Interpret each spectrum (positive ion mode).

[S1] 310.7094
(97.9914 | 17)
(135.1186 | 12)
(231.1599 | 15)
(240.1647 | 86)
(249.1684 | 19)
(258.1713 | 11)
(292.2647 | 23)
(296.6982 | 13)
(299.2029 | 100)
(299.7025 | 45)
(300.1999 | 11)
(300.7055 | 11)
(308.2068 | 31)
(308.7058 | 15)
Not annotated. Retention time: 8.3 min.

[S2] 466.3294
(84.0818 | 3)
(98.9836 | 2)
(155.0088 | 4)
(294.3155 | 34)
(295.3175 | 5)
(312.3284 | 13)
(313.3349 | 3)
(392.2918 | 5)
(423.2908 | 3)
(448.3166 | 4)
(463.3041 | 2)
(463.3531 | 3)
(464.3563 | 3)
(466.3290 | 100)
Ion C23H49NO6P+, likely [M+H]+ of C23H48NO6P; structure open. Class: Glycerophospholipids. (p = 0.92). Retention time: 8.4 min.
Ranked candidates for C23H48NO6P [M+H]+: CCCCCCCCC=CCCCCCCCCNCCOP(=O)(O)OCC(O)CO (in silico), p=0.09; none of these, p=0.91
Peak assignments: m/z 466.3290 precursor; m/z 448.3166 C23H47NO5P+; m/z 423.2908 C21H44O6P+; m/z 392.2918 C20H43NO4P+; m/z 312.3284 C20H42NO+; m/z 294.3155 C20H40N+; m/z 98.9836 H4O4P+; m/z 84.0818 C5H10N+

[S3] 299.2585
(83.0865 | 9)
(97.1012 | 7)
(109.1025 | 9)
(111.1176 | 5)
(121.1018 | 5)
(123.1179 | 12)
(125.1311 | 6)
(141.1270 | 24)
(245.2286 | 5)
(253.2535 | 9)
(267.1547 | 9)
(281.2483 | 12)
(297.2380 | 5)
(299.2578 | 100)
The ion is C18H35O3+. (p = 1.00). Retention time: 8.5 min.
Peak assignments: m/z 299.2578 precursor; m/z 281.2483 C18H33O2+; m/z 253.2535 C17H33O+; m/z 245.2286 C18H29+; m/z 141.1270 C9H17O+; m/z 123.1179 C9H15+; m/z 121.1018 C9H13+; m/z 111.1176 C8H15+; m/z 109.1025 C8H13+; m/z 97.1012 C7H13+; m/z 83.0865 C6H11+

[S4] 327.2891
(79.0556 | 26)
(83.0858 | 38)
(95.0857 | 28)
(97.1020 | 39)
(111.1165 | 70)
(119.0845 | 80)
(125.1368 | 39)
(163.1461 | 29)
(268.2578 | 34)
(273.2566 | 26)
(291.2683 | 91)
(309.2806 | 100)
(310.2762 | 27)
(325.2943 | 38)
The ion is C20H39O3+. (p = 0.98). Retention time: 8.4 min.
Peak assignments: m/z 309.2806 C20H37O2+; m/z 291.2683 C20H35O+; m/z 273.2566 C20H33+; m/z 119.0845 C9H11+; m/z 111.1165 C8H15+; m/z 97.1020 C7H13+; m/z 95.0857 C7H11+; m/z 83.0858 C6H11+; m/z 79.0556 C6H7+

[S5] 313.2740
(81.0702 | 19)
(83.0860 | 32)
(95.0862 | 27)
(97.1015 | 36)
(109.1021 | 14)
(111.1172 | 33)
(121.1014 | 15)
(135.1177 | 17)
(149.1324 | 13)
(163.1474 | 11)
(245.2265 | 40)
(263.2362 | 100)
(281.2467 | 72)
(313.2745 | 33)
The ion is C19H37O3+. (p = 1.00). Retention time: 8.9 min.
Peak assignments: m/z 313.2745 precursor; m/z 281.2467 C18H33O2+; m/z 263.2362 C18H31O+; m/z 245.2265 C18H29+; m/z 163.1474 C12H19+; m/z 149.1324 C11H17+; m/z 135.1177 C10H15+; m/z 121.1014 C9H13+; m/z 111.1172 C8H15+; m/z 109.1021 C8H13+; m/z 97.1015 C7H13+; m/z 95.0862 C7H11+; m/z 83.0860 C6H11+; m/z 81.0702 C6H9+

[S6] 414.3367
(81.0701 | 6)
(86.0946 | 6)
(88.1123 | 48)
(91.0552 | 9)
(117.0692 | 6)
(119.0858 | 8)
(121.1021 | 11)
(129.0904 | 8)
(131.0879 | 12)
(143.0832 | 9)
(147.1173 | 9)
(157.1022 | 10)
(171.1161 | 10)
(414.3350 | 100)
Ion formula probably C27H44NO2+. (p = 0.87). Retention time: 8.3 min.
Ranked candidates for C27H43NO2 [M+H]+: Solasodine, CC1CCC2(NC1)OC1CC3C4CC=C5CC(O)CCC5(C)C4CCC3(C)C1C2C, p=0.30; Leptinidine, CC1CC(O)C2C(C)C3C(CC4C5CC=C6CC(O)CCC6(C)C5CCC43C)N2C1, p=0.10; Rubijervine, CC1CCC2C(C)C3C(CC4C5CC=C6CC(O)CCC6(C)C5CC(O)C43C)N2C1, p=0.09; CC1CCC2(NC1)OC1CC3C4CC=C5CC(O)CCC5(C)C4CCC3C1(C)C2C, p=0.04; none of these, p=0.47
Peak assignments: m/z 414.3350 precursor; m/z 171.1161 C13H15+; m/z 157.1022 C12H13+; m/z 147.1173 C11H15+; m/z 129.0904 C7H13O2+; m/z 121.1021 C9H13+; m/z 119.0858 C9H11+; m/z 117.0692 C9H9+; m/z 91.0552 C7H7+; m/z 88.1123 C5H14N+; m/z 81.0701 C6H9+

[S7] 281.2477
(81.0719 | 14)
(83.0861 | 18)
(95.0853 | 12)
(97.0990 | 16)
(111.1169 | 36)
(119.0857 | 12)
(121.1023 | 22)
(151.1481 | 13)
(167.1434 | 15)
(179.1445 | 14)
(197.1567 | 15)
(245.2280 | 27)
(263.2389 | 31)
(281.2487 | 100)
The ion is C18H33O2+. (p = 1.00). Retention time: 8.9 min.
Peak assignments: m/z 281.2487 precursor; m/z 263.2389 C18H31O+; m/z 245.2280 C18H29+; m/z 179.1445 C12H19O+; m/z 167.1434 C11H19O+; m/z 151.1481 C11H19+; m/z 121.1023 C9H13+; m/z 119.0857 C9H11+; m/z 111.1169 C8H15+; m/z 95.0853 C7H11+; m/z 83.0861 C6H11+

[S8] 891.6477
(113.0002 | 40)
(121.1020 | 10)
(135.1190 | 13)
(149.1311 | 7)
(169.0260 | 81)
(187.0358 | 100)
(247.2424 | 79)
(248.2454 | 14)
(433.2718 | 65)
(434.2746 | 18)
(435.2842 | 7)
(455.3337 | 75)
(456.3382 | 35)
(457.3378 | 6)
No annotation. Retention time: 8.3 min.

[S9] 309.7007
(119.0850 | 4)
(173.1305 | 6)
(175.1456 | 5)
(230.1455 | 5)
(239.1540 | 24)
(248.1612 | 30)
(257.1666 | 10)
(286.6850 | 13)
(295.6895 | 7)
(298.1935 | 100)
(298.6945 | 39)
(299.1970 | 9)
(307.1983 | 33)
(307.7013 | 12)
No confident match or formula. Retention time: 8.6 min.

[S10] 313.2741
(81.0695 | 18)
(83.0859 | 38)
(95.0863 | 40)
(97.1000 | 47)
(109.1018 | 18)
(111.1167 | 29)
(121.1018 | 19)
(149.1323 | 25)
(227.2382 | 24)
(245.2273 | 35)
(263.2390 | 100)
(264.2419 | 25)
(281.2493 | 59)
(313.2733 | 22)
The ion is C19H37O3+. (p = 1.00). Retention time: 8.8 min.
Peak assignments: m/z 313.2733 precursor; m/z 281.2493 C18H33O2+; m/z 263.2390 C18H31O+; m/z 245.2273 C18H29+; m/z 227.2382 C15H31O+; m/z 149.1323 C11H17+; m/z 121.1018 C9H13+; m/z 111.1167 C8H15+; m/z 109.1018 C8H13+; m/z 95.0863 C7H11+; m/z 83.0859 C6H11+; m/z 81.0695 C6H9+

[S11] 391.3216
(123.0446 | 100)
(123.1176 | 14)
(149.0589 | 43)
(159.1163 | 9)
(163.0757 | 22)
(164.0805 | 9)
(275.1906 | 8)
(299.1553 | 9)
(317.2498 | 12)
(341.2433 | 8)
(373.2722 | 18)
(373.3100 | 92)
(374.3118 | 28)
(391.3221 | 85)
The ion is C25H43O3+. (p = 0.94). Retention time: 8.8 min.
Peak assignments: m/z 391.3221 precursor; m/z 373.3100 C25H41O2+; m/z 317.2498 C21H33O2+; m/z 163.0757 C10H11O2+; m/z 159.1163 C12H15+; m/z 149.0589 C9H9O2+; m/z 123.1176 C9H15+; m/z 123.0446 C7H7O2+

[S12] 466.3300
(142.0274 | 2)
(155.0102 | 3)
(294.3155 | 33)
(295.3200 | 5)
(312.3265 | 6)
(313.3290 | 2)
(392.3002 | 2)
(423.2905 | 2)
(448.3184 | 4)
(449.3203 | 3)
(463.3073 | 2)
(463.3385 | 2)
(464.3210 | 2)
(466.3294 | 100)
Ion C23H49NO6P+, likely [M+H]+ of C23H48NO6P; structure open. Class: Glycerophospholipids. (p = 0.94). Retention time: 8.4 min.
Ranked candidates for C23H48NO6P [M+H]+: CCCCCCCCC=CCCCCCCCCNCCOP(=O)(O)OCC(O)CO (in silico), p=0.09; none of these, p=0.91
Peak assignments: m/z 466.3294 precursor; m/z 448.3184 C23H47NO5P+; m/z 423.2905 C21H44O6P+; m/z 312.3265 C20H42NO+; m/z 294.3155 C20H40N+; m/z 155.0102 C3H8O5P+; m/z 142.0274 C2H9NO4P+

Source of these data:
Organism or sample type: Mus musculus
Acquired on: maXis
Preparation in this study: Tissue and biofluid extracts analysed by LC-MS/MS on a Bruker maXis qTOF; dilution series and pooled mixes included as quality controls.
Treatment: saline, Streptococcus
Material: cecum
Title: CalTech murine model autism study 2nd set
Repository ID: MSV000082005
